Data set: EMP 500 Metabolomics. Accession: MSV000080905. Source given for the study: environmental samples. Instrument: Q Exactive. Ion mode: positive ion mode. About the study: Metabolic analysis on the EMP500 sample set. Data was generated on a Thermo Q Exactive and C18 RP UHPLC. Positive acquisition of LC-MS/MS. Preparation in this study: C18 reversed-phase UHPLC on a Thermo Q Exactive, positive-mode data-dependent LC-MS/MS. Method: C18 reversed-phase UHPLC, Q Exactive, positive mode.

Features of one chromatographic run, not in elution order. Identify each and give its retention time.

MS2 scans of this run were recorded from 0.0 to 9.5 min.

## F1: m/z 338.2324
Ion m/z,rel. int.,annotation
67.0547,3,
70.0656,4,
81.0701,6,C6H9+
93.0702,2,
94.0652,5,C6H8N+
95.0858,10,C7H11+
101.0598,3,
109.1015,3,
123.1169,3,
131.1341,3,
140.0707,15,C7H10NO2+
147.1173,3,
150.0911,3,
233.1542,5,C15H21O2+
246.2231,3,
256.2051,3,
257.1071,4,
264.2316,35,C17H30NO+ loss of C2H2O3
269.0023,3,
274.2160,11,C18H28NO+ loss of CH2O2 + H2O
292.1967,3,
292.2271,85,C18H30NO2+ loss of CH2O2
293.2296,4,
302.2109,14,C19H28NO2+ loss of 2 H2O
320.2220,100,C19H30NO3+ loss of H2O
320.2580,5,
321.2258,11,
338.2332,11,precursor
Annotation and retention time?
Ion C19H32NO4+, likely [M+H]+ of C19H31NO4; structure open. Elutes at 3.0 min.

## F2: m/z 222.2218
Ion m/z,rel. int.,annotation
67.0546,2,
69.0702,2,
73.0287,2,
81.0700,9,C6H9+
93.0699,4,C7H9+
95.0855,14,C7H11+
97.1012,8,C7H13+
107.0854,6,C8H11+
109.1012,24,C8H13+
121.1012,5,C9H13+
123.1168,100,C9H15+ loss of C6H13N
124.1204,3,
135.1168,23,C10H15+ loss of C5H13N
149.1326,58,C11H17+ loss of C4H11N
150.1360,3,
205.1952,50,C15H25+ loss of NH3
206.1986,3,
222.2217,10,precursor
Annotation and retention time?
The ion is C15H28N+. Elutes at 3.0 min.

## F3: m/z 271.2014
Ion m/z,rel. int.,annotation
55.0548,2,
56.0500,2,
67.0546,4,C5H7+
69.0701,5,C5H9+
81.0700,7,C6H9+
83.0858,7,C6H11+
93.0698,4,
95.0856,12,C7H11+
109.1011,7,C8H13+
119.0855,4,
175.1483,4,
193.1599,2,
210.1854,100,C13H24NO+ loss of CH3NO2
211.1887,5,
228.1959,59,C13H26NO2+ loss of HNCO
243.0766,16,
253.1913,12,C14H25N2O2+ loss of H2O
254.1754,2,
Which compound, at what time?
Ion C14H27N2O3+, likely [M+H]+ of C14H26N2O3; structure open. Elutes at 2.9 min.

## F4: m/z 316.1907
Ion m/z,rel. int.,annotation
58.0660,2,
70.0655,36,
72.0813,4,
81.0703,3,C6H9+
84.0808,6,
86.0968,10,
88.0760,21,
102.0917,13,
105.9824,2,
107.0493,6,C7H7O+
120.0809,6,
123.1171,5,C9H15+
135.0807,48,C9H11O+
143.8290,3,
149.0599,5,C9H9O2+
196.1693,24,C12H22NO+
199.1785,3,
214.1809,22,
239.1749,3,
243.2109,3,
267.1381,12,C18H19O2+ loss of CH7NO
271.1214,3,
288.0847,3,
316.1898,100,precursor
Which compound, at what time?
The ion is C19H26NO3+. Elutes at 2.6 min.

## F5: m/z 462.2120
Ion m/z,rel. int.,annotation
57.0339,3,
69.0338,25,C4H5O+
81.0337,4,
83.0494,5,C5H7O+
85.0286,4,C4H5O2+
89.0598,3,
107.0855,5,C8H11+
111.0441,8,C6H7O2+
119.0856,100,C9H11+
120.0887,5,
129.0545,10,C6H9O3+
133.0648,35,C9H9O+
134.0680,4,
135.0805,17,C9H11O+
147.0443,4,C9H7O2+
147.0653,22,C6H11O4+
149.0599,14,C9H9O2+
165.0549,5,C9H9O3+
311.1128,6,C15H19O7+
445.1861,3,
Which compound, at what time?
Ion C24H32NO8+, likely [M+NH4]+ of C24H28O8; structure open. Elutes at 3.2 min.

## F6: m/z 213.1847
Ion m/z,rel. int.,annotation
55.0547,47,C4H7+
57.0703,47,C4H9+
67.0546,23,C5H7+
69.0702,99,C5H9+
71.0858,34,C5H11+
79.0544,15,C6H7+
81.0700,60,C6H9+
83.0492,11,C5H7O+
83.0857,68,C6H11+
85.1013,17,C6H13+
93.0699,38,C7H9+
95.0856,79,C7H11+
97.0648,39,C6H9O+
97.1012,82,C7H13+
99.0805,11,C6H11O+
107.0856,52,C8H11+
109.1012,28,C8H13+
111.0805,22,C7H11O+
111.1169,20,C8H15+
121.1011,76,
125.0961,26,C8H13O+ loss of C5H12O
131.9300,15,
135.1168,59,C10H15+ loss of C3H10O2
139.1118,28,C9H15O+ loss of C4H10O
149.9405,42,
153.1275,12,C10H17O+ loss of C3H8O
177.1638,100,C13H21+ loss of 2 H2O
195.1743,33,C13H23O+ loss of H2O
Which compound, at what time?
The ion is C13H25O2+. Elutes at 3.5 min.
Possible structures (probability): 13-Hydroxytridecanoic acid, O=C(O)CCCCCCCCCCCCO as [M+H-H2O]+: 4% | delta-Tridecalactone, CCCCCCCCC1CCCC(=O)O1 as [M+H]+: 4% | 8-hydroxytridecanoic acid, CCCCCC(O)CCCCCCC(=O)O as [M+H-H2O]+: 3% | other: 89%

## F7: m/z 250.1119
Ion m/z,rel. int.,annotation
69.0702,13,C5H9+
134.0461,3,
165.0230,2,
182.0496,100,C6H8N5S+ loss of C5H8
183.0528,3,
194.0496,18,C7H8N5S+ loss of C4H8
250.1121,54,precursor
What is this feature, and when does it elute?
The ion is C11H16N5S+. Elutes at 3.0 min.

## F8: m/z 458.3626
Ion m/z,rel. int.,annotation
69.0704,10,C5H9+
70.0653,3,
81.0701,4,C6H9+
83.0854,3,C6H11+
84.0812,5,
86.0965,4,
87.0439,5,C4H7O2+
89.0598,26,
95.0856,11,C7H11+
97.0649,14,C6H9O+
109.1012,10,C8H13+
113.0598,12,C6H9O2+
121.1014,4,C9H13+
123.1166,3,C9H15+
133.0860,16,
135.1168,10,C10H15+
145.1011,5,C11H13+
147.1168,5,C11H15+
149.1325,5,C11H17+
159.1165,9,C12H15+
173.1322,5,C13H17+
201.1282,3,C14H17O+
219.1379,65,C14H19O2+
423.3250,11,C29H43O2+ loss of H2O + NH3
424.3281,3,
440.3537,30,C29H46NO2+ loss of H2O
441.3510,3,
458.3653,100,precursor
Identity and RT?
The ion is C29H48NO3+. Elutes at 3.3 min.

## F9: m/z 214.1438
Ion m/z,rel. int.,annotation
58.0658,2,
69.0703,4,C5H9+
70.0656,6,C4H8N+
83.0494,2,
83.0859,2,
84.0810,2,
86.0966,9,C5H12N+
88.0760,5,C4H10NO+
97.0650,6,C6H9O+
109.1014,4,
112.0758,4,C6H10NO+
115.0756,2,
121.1015,5,C9H13+ loss of C2H7NO3
126.1279,43,C8H16N+ loss of C3H4O3
131.9299,7,
137.0958,7,C9H13O+ loss of C2H7NO2
149.1327,4,
149.9407,18,
150.1277,12,C10H16N+ loss of CH2O2 + H2O
154.1230,4,
168.1385,100,C10H18NO+ loss of CH2O2
169.1418,4,
172.1335,40,C9H18NO2+ loss of C2H2O
195.1385,5,
214.1441,77,precursor
Identity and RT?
Ion C11H20NO3+, likely [M+H]+ of C11H19NO3; structure open. Likely class: Carboxylic acids and derivatives. Elutes at 2.8 min.
Possible structures for C11H19NO3 [M+H]+ (probability): 4-methyl-2-[[(Z)-4-oxopent-2-en-2-yl]amino]pentanoic acid, CC(=O)C=C(C)NC(CC(C)C)C(=O)O: 30% | CCC(C)C(NC(C)=CC(C)=O)C(=O)O (in silico): 3% | other: 67%

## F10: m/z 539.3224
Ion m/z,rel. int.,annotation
69.0702,3,
70.0654,6,C4H8N+
72.0809,4,
86.0965,100,C5H12N+
87.0442,4,
89.0597,4,
120.0808,51,C8H10N+
136.0758,4,
166.0860,6,C9H12NO2+
199.1808,4,
233.1651,46,C14H21N2O+
261.1596,36,C15H21N2O2+
279.1702,25,C15H23N2O3+
What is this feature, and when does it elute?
The ion is C30H43N4O5+. Likely class: Polypeptides. Elutes at 2.8 min.

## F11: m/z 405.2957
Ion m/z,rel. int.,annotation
84.0445,24,C4H6NO+
96.0444,100,C5H6NO+
97.0284,4,C5H5O2+
98.0601,5,C5H8NO+
113.0710,20,C5H9N2O+
120.0657,4,C4H10NO3+
126.0550,30,C6H8NO2+
135.1170,3,
137.0710,10,C7H9N2O+
139.0501,4,
144.0656,44,C6H10NO3+
191.1793,4,C14H23+
226.2167,7,C14H28NO+
244.2268,8,C14H30NO2+
321.2535,5,C19H33N2O2+ loss of CH8O4
322.2368,15,C19H32NO3+ loss of CH9NO3
339.2644,42,C19H35N2O3+ loss of CH6O3
340.2668,4,
369.2741,3,
370.2593,5,C20H36NO5+ loss of H2O + NH3
387.2860,12,C20H39N2O5+ loss of H2O
405.2981,8,precursor
What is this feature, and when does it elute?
Ion C20H41N2O6+, likely [M+H]+ of C20H40N2O6; structure open. Elutes at 3.2 min.

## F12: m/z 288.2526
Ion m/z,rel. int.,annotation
62.0604,3,
71.0858,2,
90.9766,2,
106.0866,3,
123.1167,2,
228.2322,100,C14H30NO+ loss of C2H4O2
229.2354,6,
288.2529,41,precursor
What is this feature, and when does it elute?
The ion is C16H34NO3+. Elutes at 3.4 min.

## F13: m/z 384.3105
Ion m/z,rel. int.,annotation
56.0500,8,C3H6N+
57.0703,100,C4H9+
60.0449,17,C2H6NO+
67.0547,16,C5H7+
80.0497,8,C5H6N+
81.0702,25,C6H9+
82.0653,94,C5H8N+
91.0543,17,C7H7+
93.0699,23,C7H9+
94.0654,10,C6H8N+
95.0855,20,C7H11+
105.0700,16,C8H9+
107.0857,18,C8H11+
108.0810,10,C7H10N+
109.1011,10,C8H13+
112.0754,30,C6H10NO+
119.0853,9,C9H11+
127.1119,33,C8H15O+
131.0855,27,C10H11+
133.1016,21,C10H13+
145.1012,39,C11H13+
157.1016,20,C12H13+
162.1282,23,C11H16N+
171.1168,15,C13H15+
174.1275,27,C12H16N+
304.2643,8,C20H34NO+ loss of C2H8O3
316.2640,19,C21H34NO+ loss of CH8O3
334.2746,36,C21H36NO2+ loss of CH6O2
Which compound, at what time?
The ion is C22H42NO4+. Elutes at 3.2 min.

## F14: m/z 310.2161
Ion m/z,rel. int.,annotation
55.9310,4,
57.0340,8,C3H5O+
73.0285,36,
80.9482,6,
86.0967,4,C5H12N+
89.0598,43,
91.0545,4,
91.9247,6,
105.0335,38,C7H5O+
105.0700,6,C8H9+
107.0852,5,C8H11+
117.0698,4,C9H9+
121.1017,6,C9H13+
133.0859,10,
135.0741,5,
147.1171,5,C11H15+
156.0115,10,
156.0774,17,
159.1166,6,C12H15+
223.1116,6,C16H15O+ loss of C5H13N
251.1611,5,
265.1584,100,C19H21O+ loss of C2H7N
266.1617,8,
310.2156,23,precursor
Which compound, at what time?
The ion is C21H28NO+. Likely class: Benzene and substituted derivatives. Elutes at 3.1 min.

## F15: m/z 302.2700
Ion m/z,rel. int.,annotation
56.0500,5,C3H6N+
57.0703,15,C4H9+
69.0704,1,
71.0858,12,C5H11+
74.0603,41,C3H8NO+
84.9600,3,
85.1013,7,C6H13+
88.0759,8,C4H10NO+
102.0549,6,C4H8NO2+
109.0651,1,
120.0655,43,C4H10NO3+
169.0990,1,
212.2381,4,C14H30N+ loss of C3H6O3
213.2410,4,
214.2445,8,
226.1811,8,
242.2478,18,C15H32NO+ loss of C2H4O2
256.2636,10,C16H34NO+ loss of CH2O2
256.8821,2,
260.2485,4,
267.1954,3,
302.2687,100,precursor
Which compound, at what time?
Ion C17H36NO3+, likely [M+H]+ of C17H35NO3; structure open. Likely class: Carboxylic acids and derivatives. Elutes at 3.6 min.

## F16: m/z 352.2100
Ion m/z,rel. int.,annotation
57.0705,3,
67.0548,4,C5H7+
69.0702,3,
70.0654,100,C4H8N+
81.0701,14,C6H9+
82.0652,18,C5H8N+
83.0855,3,
94.0652,4,C6H8N+
95.0854,10,C7H11+
109.1014,10,C8H13+
110.0602,4,C6H8NO+
112.0761,3,
116.0706,81,C5H10NO2+
119.0860,3,
123.1168,7,C9H15+
149.1328,4,C11H17+
151.1479,3,
183.0270,3,
188.0355,16,
195.1382,24,C12H19O2+
212.0529,26,
259.2074,3,
286.2537,3,
306.2056,58,C18H28NO3+ loss of CH2O2
307.2098,3,
334.2003,7,C19H28NO4+ loss of H2O
334.2738,29,
352.2130,40,precursor
Which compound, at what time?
Ion C19H30NO5+, likely [M+H]+ of C19H29NO5; structure open. Likely class: Carboxylic acids and derivatives. Elutes at 3.3 min.

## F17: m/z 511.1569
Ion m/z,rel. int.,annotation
89.0600,3,C4H9O2+
149.0231,8,C8H5O3+
207.0648,41,C11H11O4+
265.1063,53,C14H17O5+
337.0423,3,
453.1177,5,
511.1570,100,precursor
What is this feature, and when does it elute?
Ion C25H28NaO10+, likely [M+Na]+ of C25H28O10; structure open. Elutes at 3.6 min.
Possible structures for C25H28O10 [M+Na]+ (probability): CC(O)COC(=O)c1ccc(C(=O)OCC(C)OC(=O)c2ccc(C(=O)OCC(C)O)cc2)cc1: 25% | CC(O)COC(=O)c1ccccc1C(=O)OCC(C)OC(=O)c1ccccc1C(=O)OCC(C)O (in silico): 6% | other: 69%

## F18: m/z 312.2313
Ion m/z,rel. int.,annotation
57.0704,1,
73.0286,2,
89.0597,3,
124.1122,2,
169.1014,2,
182.0966,6,C13H12N+
196.1124,2,
209.1205,2,
210.1275,2,
248.9002,2,
266.1902,14,C19H24N+ loss of C2H6O
294.2211,64,C21H28N+ loss of H2O
295.2237,6,
312.2316,100,precursor
Identity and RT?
Tentative composition C21H30NO+. Elutes at 3.5 min.

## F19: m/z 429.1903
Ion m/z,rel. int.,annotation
69.0338,17,C4H5O+
81.0336,7,C5H5O+
83.0493,4,C5H7O+
85.0285,4,
107.0856,4,
111.0440,5,C6H7O2+
119.0856,83,C9H11+
120.0888,3,
129.0547,7,C6H9O3+
133.0648,100,C9H9O+
134.0682,4,
135.0804,7,C9H11O+
147.0651,7,C6H11O4+
149.0599,5,C9H9O2+
Which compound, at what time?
The ion is C24H29O7+. Elutes at 3.5 min.
